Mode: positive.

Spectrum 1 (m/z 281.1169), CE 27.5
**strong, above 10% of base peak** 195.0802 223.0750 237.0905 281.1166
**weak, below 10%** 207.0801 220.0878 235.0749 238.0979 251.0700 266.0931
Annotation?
Likely formula C18H16O3 ([M+H]+, ion C18H17O3+). (p = 0.72).
Fragment ions: 195.0802 C14H11O+ loss of C4H6O2; 207.0801 C15H11O+ loss of C3H6O2; 220.0878 C16H12O+•; 223.0750 C15H11O2+ loss of C3H6O; 235.0749 C16H11O2+ loss of C2H6O; 237.0905 C16H13O2+ loss of C2H4O; 251.0700 C16H11O3+ loss of C2H6; 266.0931 C17H14O3+•; 281.1166 precursor
Candidates for C18H18O4 [M+H-H2O]+, with the chance of each: (2,3,6-trimethoxyphenanthren-9-yl)methanol, COc1ccc2c(CO)cc3cc(OC)c(OC)cc3c2c1: 0.15; something else: 0.85

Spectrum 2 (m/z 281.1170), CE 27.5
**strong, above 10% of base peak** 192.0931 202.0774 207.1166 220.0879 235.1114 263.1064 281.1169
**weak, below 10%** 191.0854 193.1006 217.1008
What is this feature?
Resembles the [M+H]+ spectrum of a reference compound (C=C1COc2c1c(O)c(O)c1c2ccc2c(C)cccc21, m/z 279.1016); the precursor differs by +H2. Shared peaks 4, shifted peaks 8. Ion C18H17O3+, neutral C18H16O3. Reads as two more hydrogens (a reduced form). The link is tentative.
Fragment ions: 191.0854 C15H11+ loss of C3H6O3; 192.0931 C15H12+•; 202.0774 C16H10+•; 207.1166 C16H15+ loss of C2H2O3; 217.1008 C17H13+ loss of CH2O2 + H2O; 220.0879 C16H12O+•; 235.1114 C17H15O+ loss of CH2O2; 263.1064 C18H15O2+ loss of H2O; 281.1169 precursor

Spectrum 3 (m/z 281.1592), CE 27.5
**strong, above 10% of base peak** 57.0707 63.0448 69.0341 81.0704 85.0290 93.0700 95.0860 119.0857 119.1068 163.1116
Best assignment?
Likely formula C12H24O7 ([M+H]+, ion C12H25O7+). (p = 0.97).
Fragment ions: 57.0707 C4H9+; 63.0448 C2H7O2+; 69.0341 C4H5O+; 81.0704 C6H9+; 85.0290 C4H5O2+; 93.0700 C7H9+; 95.0860 C7H11+; 119.0857 C9H11+; 119.1068 C6H15O2+; 163.1116 C11H15O+
Candidates for C12H24O7 [M+H]+, with the chance of each: 2-(2-butoxyethoxy)-6-(hydroxymethyl)oxane-3,4,5-triol, CCCCOCCOC1OC(CO)C(O)C(O)C1O (in silico): 0.15; something else: 0.85

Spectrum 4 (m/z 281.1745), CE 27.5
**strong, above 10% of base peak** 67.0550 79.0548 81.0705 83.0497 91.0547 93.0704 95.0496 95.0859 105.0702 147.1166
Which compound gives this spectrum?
Ion formula C16H25O4+; adduct and structure open. (p = 1.00).
Fragment ions: 67.0550 C5H7+; 79.0548 C6H7+; 81.0705 C6H9+; 83.0497 C5H7O+; 91.0547 C7H7+; 93.0704 C7H9+; 95.0496 C6H7O+; 95.0859 C7H11+; 105.0702 C8H9+; 147.1166 C11H15+

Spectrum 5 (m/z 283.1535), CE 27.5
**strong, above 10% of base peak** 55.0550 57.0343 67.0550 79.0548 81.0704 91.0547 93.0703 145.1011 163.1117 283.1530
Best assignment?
Likely formula C15H22O5 ([M+H]+, ion C15H23O5+). (p = 0.81).
Fragment ions: 55.0550 C4H7+; 57.0343 C3H5O+; 67.0550 C5H7+; 79.0548 C6H7+; 81.0704 C6H9+; 91.0547 C7H7+; 93.0703 C7H9+; 145.1011 C11H13+; 163.1117 C11H15O+; 283.1530 precursor

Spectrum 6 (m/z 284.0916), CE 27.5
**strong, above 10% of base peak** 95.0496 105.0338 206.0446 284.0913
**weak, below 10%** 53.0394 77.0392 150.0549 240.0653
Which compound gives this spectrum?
Ion formula probably C16H14NO4+. (p = 0.88).
Fragment ions: 95.0496 C6H7O+; 105.0338 C7H5O+; 150.0549 C8H8NO2+; 206.0446 C10H8NO4+ loss of C6H6; 240.0653 C14H10NO3+ loss of C2H4O; 284.0913 precursor
Candidates, with the chance of each: 6,7-dimethoxy-2-phenyl-4H-3,1-benzoxazin-4-one, COc1cc2nc(-c3ccccc3)oc(=O)c2cc1OC as [M+H]+: 0.27; 2-(benzoylamino)-4,5-dimethoxybenzoic acid, COc1cc(NC(=O)c2ccccc2)c(C(=O)O)cc1OC as [M+H-H2O]+: 0.12; something else: 0.61

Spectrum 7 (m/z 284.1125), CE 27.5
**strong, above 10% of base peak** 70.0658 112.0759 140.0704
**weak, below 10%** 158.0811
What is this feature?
Ion formula C13H18NO6+; adduct and structure open. Likely class: Carboxylic acids and derivatives. (p = 0.98).
Fragment ions: 70.0658 C4H8N+; 112.0759 C6H10NO+; 140.0704 C7H10NO2+

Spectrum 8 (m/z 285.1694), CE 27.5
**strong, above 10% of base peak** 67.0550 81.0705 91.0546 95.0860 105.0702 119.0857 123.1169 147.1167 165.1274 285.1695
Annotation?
Ion formula C15H25O5+; adduct and structure open. (p = 0.99).
Fragment ions: 67.0550 C5H7+; 81.0705 C6H9+; 91.0546 C7H7+; 95.0860 C7H11+; 105.0702 C8H9+; 119.0857 C9H11+; 123.1169 C9H15+; 147.1167 C11H15+; 165.1274 C11H17O+; 285.1695 precursor

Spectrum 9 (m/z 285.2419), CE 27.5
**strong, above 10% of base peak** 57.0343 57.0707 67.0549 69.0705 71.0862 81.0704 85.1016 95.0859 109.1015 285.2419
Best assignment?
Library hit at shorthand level: MG 14:0 | C17H34O4 | [M+H-H2O]+. The spectrum gives chain length, not branching or attachment site.
Fragment ions: 57.0343 C3H5O+; 57.0707 C4H9+; 67.0549 C5H7+; 69.0705 C5H9+; 71.0862 C5H11+; 81.0704 C6H9+; 85.1016 C6H13+; 95.0859 C7H11+; 109.1015 C8H13+; 285.2419 precursor

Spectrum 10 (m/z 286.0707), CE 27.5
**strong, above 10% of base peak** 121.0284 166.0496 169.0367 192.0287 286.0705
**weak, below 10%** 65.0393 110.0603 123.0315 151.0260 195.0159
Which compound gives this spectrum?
Ion formula C15H12NO5+; adduct and structure open. (p = 0.94).
Fragment ions: 121.0284 C7H5O2+; 166.0496 C8H8NO3+; 169.0367 C7H7NO4+•; 192.0287 C9H6NO4+ loss of C6H6O; 286.0705 precursor

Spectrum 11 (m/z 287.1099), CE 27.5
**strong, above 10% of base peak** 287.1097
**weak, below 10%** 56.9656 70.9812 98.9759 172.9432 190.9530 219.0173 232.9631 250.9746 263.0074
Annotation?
No annotation.

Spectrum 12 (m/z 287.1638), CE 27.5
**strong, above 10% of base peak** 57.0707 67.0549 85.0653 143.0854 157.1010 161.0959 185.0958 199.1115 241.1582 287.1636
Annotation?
Ion formula C18H23O3+; adduct and structure open. (p = 0.98).
Fragment ions: 57.0707 C4H9+; 67.0549 C5H7+; 85.0653 C5H9O+; 143.0854 C11H11+; 157.1010 C12H13+; 161.0959 C11H13O+; 185.0958 C13H13O+; 199.1115 C14H15O+ loss of C4H8O2; 241.1582 C17H21O+ loss of CH2O2; 287.1636 precursor

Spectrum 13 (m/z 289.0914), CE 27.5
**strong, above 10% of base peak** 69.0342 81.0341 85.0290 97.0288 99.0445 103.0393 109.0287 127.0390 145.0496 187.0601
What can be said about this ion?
Ion formula C12H17O8+; adduct and structure open. (p = 1.00).
Fragment ions: 69.0342 C4H5O+; 81.0341 C5H5O+; 85.0290 C4H5O2+; 97.0288 C5H5O2+; 99.0445 C5H7O2+; 103.0393 C4H7O3+; 109.0287 C6H5O2+; 127.0390 C6H7O3+; 145.0496 C6H9O4+; 187.0601 C8H11O5+

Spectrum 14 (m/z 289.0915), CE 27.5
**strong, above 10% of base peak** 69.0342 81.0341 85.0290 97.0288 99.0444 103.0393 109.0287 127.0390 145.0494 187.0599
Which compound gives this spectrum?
Ion formula C12H17O8+; adduct and structure open. (p = 1.00).
Fragment ions: 69.0342 C4H5O+; 81.0341 C5H5O+; 85.0290 C4H5O2+; 97.0288 C5H5O2+; 99.0444 C5H7O2+; 103.0393 C4H7O3+; 109.0287 C6H5O2+; 127.0390 C6H7O3+; 145.0494 C6H9O4+; 187.0599 C8H11O5+

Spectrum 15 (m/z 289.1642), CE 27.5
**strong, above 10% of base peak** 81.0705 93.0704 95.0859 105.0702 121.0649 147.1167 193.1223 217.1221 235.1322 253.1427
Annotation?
Likely formula C14H24O6 ([M+H]+, ion C14H25O6+). (p = 0.97).
Fragment ions: 81.0705 C6H9+; 93.0704 C7H9+; 95.0859 C7H11+; 105.0702 C8H9+; 121.0649 C8H9O+; 147.1167 C11H15+; 193.1223 C12H17O2+ loss of C2H8O4; 217.1221 C14H17O2+ loss of H8O4; 235.1322 C14H19O3+ loss of 3 H2O; 253.1427 C14H21O4+ loss of 2 H2O
Candidates for C14H24O6 [M+H]+, with the chance of each: 3,10-dihydroxy-4,9-dimethyldodec-6-enedioic acid, CC(CC=CCC(C)C(O)CC(=O)O)C(O)CC(=O)O: 0.30; something else: 0.70

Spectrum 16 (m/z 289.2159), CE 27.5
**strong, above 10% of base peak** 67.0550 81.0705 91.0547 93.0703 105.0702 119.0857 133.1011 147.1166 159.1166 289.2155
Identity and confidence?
Ion formula C19H29O2+; adduct and structure open. (p = 1.00).
Fragment ions: 67.0550 C5H7+; 81.0705 C6H9+; 91.0547 C7H7+; 93.0703 C7H9+; 105.0702 C8H9+; 119.0857 C9H11+; 133.1011 C10H13+; 147.1166 C11H15+; 159.1166 C12H15+; 289.2155 precursor

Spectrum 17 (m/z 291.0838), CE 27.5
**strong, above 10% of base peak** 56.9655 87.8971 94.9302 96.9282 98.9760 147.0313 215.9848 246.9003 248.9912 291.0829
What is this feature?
No annotation.

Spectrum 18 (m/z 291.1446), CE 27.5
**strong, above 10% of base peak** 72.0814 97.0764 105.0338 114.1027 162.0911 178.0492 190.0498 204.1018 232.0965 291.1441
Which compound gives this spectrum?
Likely formula C14H18N4O3 ([M+H]+, ion C14H19N4O3+). (p = 0.89).
Fragment ions: 72.0814 C4H10N+; 97.0764 C5H9N2+; 105.0338 C7H5O+; 114.1027 C5H12N3+; 162.0911 C10H12NO+; 178.0492 C9H8NO3+; 190.0498 C10H8NO3+; 204.1018 C12H14NO2+ loss of C2H5N3O; 232.0965 C13H14NO3+ loss of CH5N3; 291.1441 precursor

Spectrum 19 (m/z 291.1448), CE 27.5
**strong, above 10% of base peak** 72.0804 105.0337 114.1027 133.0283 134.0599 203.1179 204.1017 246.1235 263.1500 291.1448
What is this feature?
Likely formula C14H18N4O3 ([M+H]+, ion C14H19N4O3+). (p = 0.76).
Fragment ions: 72.0804 C4H10N+; 105.0337 C7H5O+; 114.1027 C5H12N3+; 133.0283 C8H5O2+; 134.0599 C8H8NO+; 203.1179 C12H15N2O+ loss of C2H4N2O2; 204.1017 C12H14NO2+ loss of C2H5N3O; 246.1235 C13H16N3O2+ loss of CH3NO; 263.1500 C13H19N4O2+ loss of CO; 291.1448 precursor

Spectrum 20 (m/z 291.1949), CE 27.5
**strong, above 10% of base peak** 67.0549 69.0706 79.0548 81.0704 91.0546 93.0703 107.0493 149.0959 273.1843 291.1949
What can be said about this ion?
Ion formula C18H27O3+; adduct and structure open. (p = 1.00).
Fragment ions: 67.0549 C5H7+; 69.0706 C5H9+; 79.0548 C6H7+; 81.0704 C6H9+; 91.0546 C7H7+; 93.0703 C7H9+; 107.0493 C7H7O+; 149.0959 C10H13O+; 273.1843 C18H25O2+ loss of H2O; 291.1949 precursor

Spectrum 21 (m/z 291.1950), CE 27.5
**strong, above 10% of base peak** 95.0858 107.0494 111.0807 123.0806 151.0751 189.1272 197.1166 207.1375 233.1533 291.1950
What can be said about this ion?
Ion formula C18H27O3+; adduct and structure open. (p = 0.99).
Fragment ions: 95.0858 C7H11+; 107.0494 C7H7O+; 111.0807 C7H11O+; 123.0806 C8H11O+; 151.0751 C9H11O2+; 189.1272 C13H17O+; 197.1166 C11H17O3+ loss of C7H10; 207.1375 C13H19O2+ loss of C5H8O; 233.1533 C15H21O2+ loss of C3H6O; 291.1950 precursor

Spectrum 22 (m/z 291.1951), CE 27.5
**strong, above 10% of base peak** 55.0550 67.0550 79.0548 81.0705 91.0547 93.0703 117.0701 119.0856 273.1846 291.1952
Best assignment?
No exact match. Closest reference: FA 18:3;O2 ([M+H-H2O]+ 293.2111), shifted by -2.0157 (-H2). 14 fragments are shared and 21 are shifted. Ion formula C18H27O3+. Treat the relationship as a lead only.
Fragment ions: 55.0550 C4H7+; 67.0550 C5H7+; 79.0548 C6H7+; 81.0705 C6H9+; 91.0547 C7H7+; 93.0703 C7H9+; 117.0701 C9H9+; 119.0856 C9H11+; 273.1846 C18H25O2+ loss of H2O; 291.1952 precursor

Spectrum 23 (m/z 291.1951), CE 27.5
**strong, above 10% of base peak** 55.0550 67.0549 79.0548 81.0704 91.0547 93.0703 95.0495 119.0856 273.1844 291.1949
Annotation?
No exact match. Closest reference: FA 18:3;O2 ([M+H-H2O]+ 293.2111), shifted by -2.0157 (-H2). 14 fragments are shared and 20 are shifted. That gives C18H27O3+. The scaffold is a hypothesis.
Fragment ions: 55.0550 C4H7+; 67.0549 C5H7+; 79.0548 C6H7+; 81.0704 C6H9+; 91.0547 C7H7+; 93.0703 C7H9+; 95.0495 C6H7O+; 119.0856 C9H11+; 273.1844 C18H25O2+ loss of H2O; 291.1949 precursor

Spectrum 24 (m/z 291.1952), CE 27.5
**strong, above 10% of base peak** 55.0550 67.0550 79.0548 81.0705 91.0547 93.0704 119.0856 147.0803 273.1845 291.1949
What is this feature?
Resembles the [M+H]+ spectrum of FA 18:4;O (m/z 293.2111); the precursor differs by -H2. (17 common, 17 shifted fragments) Ion C18H27O3+, neutral C18H26O3. Most simply two fewer hydrogens (one more ring or double bond), position undetermined. Treat the relationship as a lead only.
Fragment ions: 55.0550 C4H7+; 67.0550 C5H7+; 79.0548 C6H7+; 81.0705 C6H9+; 91.0547 C7H7+; 93.0704 C7H9+; 119.0856 C9H11+; 147.0803 C10H11O+; 273.1845 C18H25O2+ loss of H2O; 291.1949 precursor

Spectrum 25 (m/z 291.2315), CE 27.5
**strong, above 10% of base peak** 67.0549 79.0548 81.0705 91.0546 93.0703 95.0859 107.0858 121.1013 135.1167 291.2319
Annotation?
Ion formula C19H31O2+; adduct and structure open. Likely class: Fatty Acyls. (p = 1.00).
Fragment ions: 67.0549 C5H7+; 79.0548 C6H7+; 81.0705 C6H9+; 91.0546 C7H7+; 93.0703 C7H9+; 95.0859 C7H11+; 107.0858 C8H11+; 121.1013 C9H13+; 135.1167 C10H15+; 291.2319 precursor

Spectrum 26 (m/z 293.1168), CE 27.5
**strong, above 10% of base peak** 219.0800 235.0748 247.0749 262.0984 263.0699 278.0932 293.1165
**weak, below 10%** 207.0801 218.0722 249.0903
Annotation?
Ion formula C19H17O3+; adduct and structure open. (p = 1.00).
Fragment ions: 207.0801 C15H11O+ loss of C4H6O2; 218.0722 C16H10O+•; 219.0800 C16H11O+ loss of C3H6O2; 235.0748 C16H11O2+ loss of C3H6O; 247.0749 C17H11O2+ loss of C2H6O; 249.0903 C17H13O2+ loss of C2H4O; 262.0984 C18H14O2+•; 263.0699 C17H11O3+ loss of C2H6; 278.0932 C18H14O3+•; 293.1165 precursor

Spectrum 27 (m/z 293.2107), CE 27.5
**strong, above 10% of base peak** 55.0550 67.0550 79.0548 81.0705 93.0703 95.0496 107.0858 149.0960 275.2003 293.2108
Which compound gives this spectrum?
Ion formula C18H29O3+; adduct and structure open. (p = 0.99).
Fragment ions: 55.0550 C4H7+; 67.0550 C5H7+; 79.0548 C6H7+; 81.0705 C6H9+; 93.0703 C7H9+; 95.0496 C6H7O+; 107.0858 C8H11+; 149.0960 C10H13O+; 275.2003 C18H27O2+ loss of H2O; 293.2108 precursor

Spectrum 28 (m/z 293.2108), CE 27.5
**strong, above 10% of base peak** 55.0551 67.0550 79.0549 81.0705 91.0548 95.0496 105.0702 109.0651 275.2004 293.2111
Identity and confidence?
Ion formula C18H29O3+; adduct and structure open. Likely class: Fatty Acyls. (p = 1.00).
Fragment ions: 55.0551 C4H7+; 67.0550 C5H7+; 79.0549 C6H7+; 81.0705 C6H9+; 91.0548 C7H7+; 95.0496 C6H7O+; 105.0702 C8H9+; 109.0651 C7H9O+; 275.2004 C18H27O2+ loss of H2O; 293.2111 precursor

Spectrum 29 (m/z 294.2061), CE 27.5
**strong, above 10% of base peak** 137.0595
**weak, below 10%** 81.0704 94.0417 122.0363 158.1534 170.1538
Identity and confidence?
Ion formula C17H28NO3+; adduct and structure open. Likely class: Phenols. (p = 1.00).
Fragment ions: 137.0595 C8H9O2+

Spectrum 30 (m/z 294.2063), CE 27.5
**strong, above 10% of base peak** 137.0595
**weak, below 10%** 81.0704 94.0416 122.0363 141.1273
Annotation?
Ion formula C17H28NO3+; adduct and structure open. Likely class: Phenols. (p = 1.00).
Fragment ions: 137.0595 C8H9O2+

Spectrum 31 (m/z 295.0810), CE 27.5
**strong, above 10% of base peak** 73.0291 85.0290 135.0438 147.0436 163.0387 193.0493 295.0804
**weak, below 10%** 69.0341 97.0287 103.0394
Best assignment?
Ion formula C14H15O7+; adduct and structure open. (p = 1.00).
Fragment ions: 69.0341 C4H5O+; 73.0291 C3H5O2+; 85.0290 C4H5O2+; 97.0287 C5H5O2+; 103.0394 C4H7O3+; 135.0438 C8H7O2+; 147.0436 C9H7O2+; 163.0387 C9H7O3+; 193.0493 C10H9O4+; 295.0804 precursor

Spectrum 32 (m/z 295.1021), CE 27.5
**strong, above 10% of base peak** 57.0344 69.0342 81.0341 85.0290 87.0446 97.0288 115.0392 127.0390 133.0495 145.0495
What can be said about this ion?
Ion formula C11H19O9+; adduct and structure open. (p = 1.00).
Fragment ions: 57.0344 C3H5O+; 69.0342 C4H5O+; 81.0341 C5H5O+; 85.0290 C4H5O2+; 87.0446 C4H7O2+; 97.0288 C5H5O2+; 115.0392 C5H7O3+; 127.0390 C6H7O3+; 133.0495 C5H9O4+; 145.0495 C6H9O4+

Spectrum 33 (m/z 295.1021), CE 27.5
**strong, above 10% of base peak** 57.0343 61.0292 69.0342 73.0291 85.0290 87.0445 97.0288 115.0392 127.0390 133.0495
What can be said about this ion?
Ion formula C11H19O9+; adduct and structure open. (p = 1.00).
Fragment ions: 57.0343 C3H5O+; 61.0292 C2H5O2+; 69.0342 C4H5O+; 73.0291 C3H5O2+; 85.0290 C4H5O2+; 87.0445 C4H7O2+; 97.0288 C5H5O2+; 115.0392 C5H7O3+; 127.0390 C6H7O3+; 133.0495 C5H9O4+
Candidates for C11H20O10 [M+H-H2O]+, with the chance of each: Vicianose, OC1COC(OCC2OC(O)C(O)C(O)C2O)C(O)C1O: 0.15; O=CC(O)C(O)C(O)COC1OC(CO)C(O)C(O)C1O: 0.03; something else: 0.82

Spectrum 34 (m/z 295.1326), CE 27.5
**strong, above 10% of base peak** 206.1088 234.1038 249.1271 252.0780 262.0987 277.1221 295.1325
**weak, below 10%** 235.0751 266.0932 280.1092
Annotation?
Likely formula C19H18O3 ([M+H]+, ion C19H19O3+). Likely class: Prenol lipids. (p = 0.96).
Fragment ions: 206.1088 C16H14+•; 234.1038 C17H14O+•; 235.0751 C16H11O2+ loss of C3H8O; 249.1271 C18H17O+ loss of CH2O2; 252.0780 C16H12O3+•; 262.0987 C18H14O2+•; 266.0932 C17H14O3+•; 277.1221 C19H17O2+ loss of H2O; 280.1092 C18H16O3+•; 295.1325 precursor
Candidates for C19H18O3 [M+H]+, with the chance of each: Cc1coc2c1C(O)C(=O)c1c-2ccc2c1C=CCC2(C)C (in silico): 0.12; something else: 0.88

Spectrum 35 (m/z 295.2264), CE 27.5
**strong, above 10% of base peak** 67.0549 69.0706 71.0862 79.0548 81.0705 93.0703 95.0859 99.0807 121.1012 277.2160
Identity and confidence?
Ion formula C18H31O3+; adduct and structure open. (p = 1.00).
Fragment ions: 67.0549 C5H7+; 69.0706 C5H9+; 71.0862 C5H11+; 79.0548 C6H7+; 81.0705 C6H9+; 93.0703 C7H9+; 95.0859 C7H11+; 99.0807 C6H11O+; 121.1012 C9H13+; 277.2160 C18H29O2+ loss of H2O

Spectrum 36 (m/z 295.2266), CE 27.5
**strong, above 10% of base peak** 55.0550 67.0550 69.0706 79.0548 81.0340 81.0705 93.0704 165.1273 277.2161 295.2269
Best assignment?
Ion formula C18H31O3+; adduct and structure open. (p = 1.00).
Fragment ions: 55.0550 C4H7+; 67.0550 C5H7+; 69.0706 C5H9+; 79.0548 C6H7+; 81.0340 C5H5O+; 81.0705 C6H9+; 93.0704 C7H9+; 165.1273 C11H17O+; 277.2161 C18H29O2+ loss of H2O; 295.2269 precursor

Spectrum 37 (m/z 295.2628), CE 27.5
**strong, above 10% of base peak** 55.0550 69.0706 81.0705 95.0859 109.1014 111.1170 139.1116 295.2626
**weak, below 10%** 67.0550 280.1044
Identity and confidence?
Ion formula C19H35O2+; adduct and structure open. (p = 1.00).
Fragment ions: 55.0550 C4H7+; 67.0550 C5H7+; 69.0706 C5H9+; 81.0705 C6H9+; 95.0859 C7H11+; 109.1014 C8H13+; 111.1170 C8H15+; 139.1116 C9H15O+; 295.2626 precursor

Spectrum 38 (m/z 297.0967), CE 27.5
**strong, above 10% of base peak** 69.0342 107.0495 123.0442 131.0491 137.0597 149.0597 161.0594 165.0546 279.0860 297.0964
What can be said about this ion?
Ion formula C14H17O7+; adduct and structure open. (p = 1.00).
Fragment ions: 69.0342 C4H5O+; 107.0495 C7H7O+; 123.0442 C7H7O2+; 131.0491 C9H7O+; 137.0597 C8H9O2+; 149.0597 C9H9O2+; 161.0594 C10H9O2+; 165.0546 C9H9O3+; 279.0860 C14H15O6+ loss of H2O; 297.0964 precursor

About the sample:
Source given for the study: Aconitum carmichaelii
MS platform: Q Exactive
Study: Reference metabolome of Aconitum carmichaelii, several tissues, redundant spectra removed
